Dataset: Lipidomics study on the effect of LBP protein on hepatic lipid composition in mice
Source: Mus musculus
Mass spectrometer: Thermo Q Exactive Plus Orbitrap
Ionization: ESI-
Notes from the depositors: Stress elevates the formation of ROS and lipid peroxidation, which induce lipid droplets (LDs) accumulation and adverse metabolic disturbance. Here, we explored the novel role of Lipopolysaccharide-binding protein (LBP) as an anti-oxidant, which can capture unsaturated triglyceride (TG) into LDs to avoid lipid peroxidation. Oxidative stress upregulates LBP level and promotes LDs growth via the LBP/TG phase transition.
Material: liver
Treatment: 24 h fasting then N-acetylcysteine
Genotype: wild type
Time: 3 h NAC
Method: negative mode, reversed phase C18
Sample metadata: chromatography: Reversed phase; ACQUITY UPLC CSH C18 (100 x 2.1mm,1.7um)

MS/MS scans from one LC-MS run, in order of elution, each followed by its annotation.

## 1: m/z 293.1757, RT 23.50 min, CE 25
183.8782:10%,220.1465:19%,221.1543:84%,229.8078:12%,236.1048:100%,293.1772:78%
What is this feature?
Likely formula C17H26O4 ([M-H]-, ion C17H25O4-).
Structure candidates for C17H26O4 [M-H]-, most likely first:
- CC(C)(C)C1=CC(O)(CCC(=O)O)C=C(C(C)(C)C)C1=O (36%)
- CCOC(=O)C1=CC(O)(C(C)(C)C)C(=O)C(C(C)(C)C)=C1 (4%)
- (3,5-ditert-butyl-4-hydroxyphenyl) 3-hydroxypropanoate, CC(C)(C)c1cc(OC(=O)CCO)cc(C(C)(C)C)c1O (4%)
- something else (56%)
Fragment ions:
- m/z 293.1772 precursor
- m/z 236.1048 C13H16O4-•
- m/z 221.1543 C14H21O2- (loss of C3H4O2)
- m/z 220.1465 C14H20O2-•

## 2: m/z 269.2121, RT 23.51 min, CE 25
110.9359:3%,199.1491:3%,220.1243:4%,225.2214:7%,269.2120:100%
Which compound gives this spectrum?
Ion formula C16H29O3-; adduct and structure open.
Fragment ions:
- m/z 269.2120 precursor
- m/z 225.2214 C15H29O- (loss of CO2)
- m/z 199.1491 C15H19- (loss of CH10O3)

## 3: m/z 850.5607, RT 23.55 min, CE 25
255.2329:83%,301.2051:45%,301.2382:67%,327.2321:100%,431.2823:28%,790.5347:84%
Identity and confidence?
[M+HCOO]- of PC 16:0_22:6, C46H80NO8P (rule-based lipid annotation).
Fragment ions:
- m/z 431.2823 C29H37NO2-•
- m/z 327.2321 C22H31O2-
- m/z 301.2382 C17H33O4-
- m/z 301.2051 C19H27NO2-•
- m/z 255.2329 C16H31O2-

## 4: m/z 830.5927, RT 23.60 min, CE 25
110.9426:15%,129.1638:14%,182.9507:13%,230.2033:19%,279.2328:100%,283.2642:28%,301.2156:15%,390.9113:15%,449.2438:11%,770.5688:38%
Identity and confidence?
PC 18:0_18:2, C44H84NO8P, [M+HCOO]-; phosphatidylcholine by its class-specific fragments.
Fragment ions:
- m/z 770.5688 C43H81NO8P- (loss of C2H4O2)
- m/z 283.2642 C18H35O2-
- m/z 279.2328 C18H31O2-
- m/z 129.1638 C9H21-

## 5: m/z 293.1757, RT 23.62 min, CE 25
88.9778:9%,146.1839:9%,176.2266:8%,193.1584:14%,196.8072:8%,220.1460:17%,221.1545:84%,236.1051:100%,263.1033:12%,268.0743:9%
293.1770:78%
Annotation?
Likely formula C17H26O4 ([M-H]-, ion C17H25O4-).
Structure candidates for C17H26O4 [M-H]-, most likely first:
- CC(C)(C)C1=CC(O)(CCC(=O)O)C=C(C(C)(C)C)C1=O (36%)
- CCOC(=O)C1=CC(O)(C(C)(C)C)C(=O)C(C(C)(C)C)=C1 (4%)
- (3,5-ditert-butyl-4-hydroxyphenyl) 3-hydroxypropanoate, CC(C)(C)c1cc(OC(=O)CCO)cc(C(C)(C)C)c1O (4%)
- something else (56%)
Fragment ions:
- m/z 293.1770 precursor
- m/z 236.1051 C13H16O4-•
- m/z 221.1545 C14H21O2- (loss of C3H4O2)
- m/z 220.1460 C14H20O2-•

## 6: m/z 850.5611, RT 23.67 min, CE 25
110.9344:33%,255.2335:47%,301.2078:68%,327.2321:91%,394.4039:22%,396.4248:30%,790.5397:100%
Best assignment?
[M+HCOO]- of PC 16:0_22:6, C46H80NO8P (rule-based lipid annotation). Double-bond positions are not determined.
Fragment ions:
- m/z 790.5397 C45H77NO8P- (loss of C2H4O2)
- m/z 394.4039 C26H52NO-
- m/z 327.2321 C22H31O2-
- m/z 255.2335 C16H31O2-

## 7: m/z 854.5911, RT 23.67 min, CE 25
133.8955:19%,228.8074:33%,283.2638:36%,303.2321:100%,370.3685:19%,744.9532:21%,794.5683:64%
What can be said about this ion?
Head-group and chain ions give phosphatidylcholine: PC 18:0_20:4, C46H84NO8P, [M+HCOO]-.
Fragment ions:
- m/z 794.5683 C45H81NO8P- (loss of C2H4O2)
- m/z 370.3685 C23H48NO2-
- m/z 303.2321 C20H31O2-
- m/z 283.2638 C18H35O2-

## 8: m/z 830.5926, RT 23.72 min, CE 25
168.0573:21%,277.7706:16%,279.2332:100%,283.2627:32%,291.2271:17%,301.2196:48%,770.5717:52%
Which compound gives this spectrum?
[M+HCOO]- of PC 18:0_18:2, C44H84NO8P (rule-based lipid annotation).
Fragment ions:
- m/z 770.5717 C43H81NO8P- (loss of C2H4O2)
- m/z 279.2332 C18H31O2-

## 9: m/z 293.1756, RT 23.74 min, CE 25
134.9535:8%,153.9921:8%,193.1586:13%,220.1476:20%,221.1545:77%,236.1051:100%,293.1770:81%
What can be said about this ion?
Likely formula C17H26O4 ([M-H]-, ion C17H25O4-).
Structure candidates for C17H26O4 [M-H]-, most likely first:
- CC(C)(C)C1=CC(O)(CCC(=O)O)C=C(C(C)(C)C)C1=O (36%)
- CCOC(=O)C1=CC(O)(C(C)(C)C)C(=O)C(C(C)(C)C)=C1 (4%)
- (3,5-ditert-butyl-4-hydroxyphenyl) 3-hydroxypropanoate, CC(C)(C)c1cc(OC(=O)CCO)cc(C(C)(C)C)c1O (4%)
- something else (56%)
Fragment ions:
- m/z 293.1770 precursor
- m/z 236.1051 C13H16O4-•
- m/z 221.1545 C14H21O2- (loss of C3H4O2)
- m/z 220.1476 C14H20O2-•

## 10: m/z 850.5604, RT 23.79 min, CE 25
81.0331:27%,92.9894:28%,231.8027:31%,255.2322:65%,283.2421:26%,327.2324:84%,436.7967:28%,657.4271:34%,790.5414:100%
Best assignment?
Head-group and chain ions give phosphatidylcholine: PC 16:0_22:6, C46H80NO8P, [M+HCOO]-. Chain lengths come from the fragments; sn-positions and double-bond positions are open.
Fragment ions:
- m/z 657.4271 C39H62O6P-
- m/z 327.2324 C22H31O2-
- m/z 283.2421 C21H31-
- m/z 255.2322 C16H31O2-

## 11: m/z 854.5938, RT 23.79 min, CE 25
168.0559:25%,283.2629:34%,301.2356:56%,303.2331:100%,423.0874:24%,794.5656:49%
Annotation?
Fragments are those of a phosphatidylcholine. Mass fits PC 18:0_20:4, C46H84NO8P, as [M+HCOO]-.
Fragment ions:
- m/z 303.2331 C20H31O2-

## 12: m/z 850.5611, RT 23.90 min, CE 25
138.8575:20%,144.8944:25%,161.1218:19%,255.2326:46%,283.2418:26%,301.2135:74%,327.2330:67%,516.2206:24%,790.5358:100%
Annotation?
PC 16:0_22:6, C46H80NO8P, [M+HCOO]-; phosphatidylcholine by its class-specific fragments.
Fragment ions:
- m/z 327.2330 C22H31O2-
- m/z 255.2326 C16H31O2-
- m/z 161.1218 C11H15N-•

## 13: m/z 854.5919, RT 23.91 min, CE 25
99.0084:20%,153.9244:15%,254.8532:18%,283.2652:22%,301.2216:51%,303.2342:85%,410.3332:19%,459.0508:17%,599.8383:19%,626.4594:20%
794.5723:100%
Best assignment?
Head-group and chain ions give phosphatidylcholine: PC 18:0_20:4, C46H84NO8P, [M+HCOO]-.
Fragment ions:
- m/z 99.0084 C4H3O3-

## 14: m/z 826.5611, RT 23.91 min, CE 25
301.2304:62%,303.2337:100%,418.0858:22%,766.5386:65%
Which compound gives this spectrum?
Ion formula C45H81NO10P-; adduct and structure open. Likely class: Glycerophospholipids.
Fragment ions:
- m/z 766.5386 C43H77NO8P- (loss of C2H4O2)

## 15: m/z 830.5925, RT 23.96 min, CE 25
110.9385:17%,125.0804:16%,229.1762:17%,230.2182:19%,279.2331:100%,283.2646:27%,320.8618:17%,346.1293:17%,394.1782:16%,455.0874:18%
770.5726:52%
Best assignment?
Level 3: PC 18:0_18:2 | C44H84NO8P | [M+HCOO]-.
Fragment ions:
- m/z 394.1782 C20H29NO5P-
- m/z 346.1293 C18H20NO6-
- m/z 283.2646 C18H35O2-
- m/z 279.2331 C18H31O2-

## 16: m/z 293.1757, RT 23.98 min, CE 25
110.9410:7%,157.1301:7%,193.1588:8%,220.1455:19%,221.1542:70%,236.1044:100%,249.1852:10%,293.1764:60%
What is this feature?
Likely formula C17H26O4 ([M-H]-, ion C17H25O4-).
Structure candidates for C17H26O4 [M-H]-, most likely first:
- CC(C)(C)C1=CC(O)(CCC(=O)O)C=C(C(C)(C)C)C1=O (36%)
- CCOC(=O)C1=CC(O)(C(C)(C)C)C(=O)C(C(C)(C)C)=C1 (4%)
- (3,5-ditert-butyl-4-hydroxyphenyl) 3-hydroxypropanoate, CC(C)(C)c1cc(OC(=O)CCO)cc(C(C)(C)C)c1O (4%)
- something else (56%)
Fragment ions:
- m/z 293.1764 precursor
- m/z 249.1852 C16H25O2- (loss of CO2)
- m/z 236.1044 C13H16O4-•
- m/z 221.1542 C14H21O2- (loss of C3H4O2)
- m/z 193.1588 C13H21O-
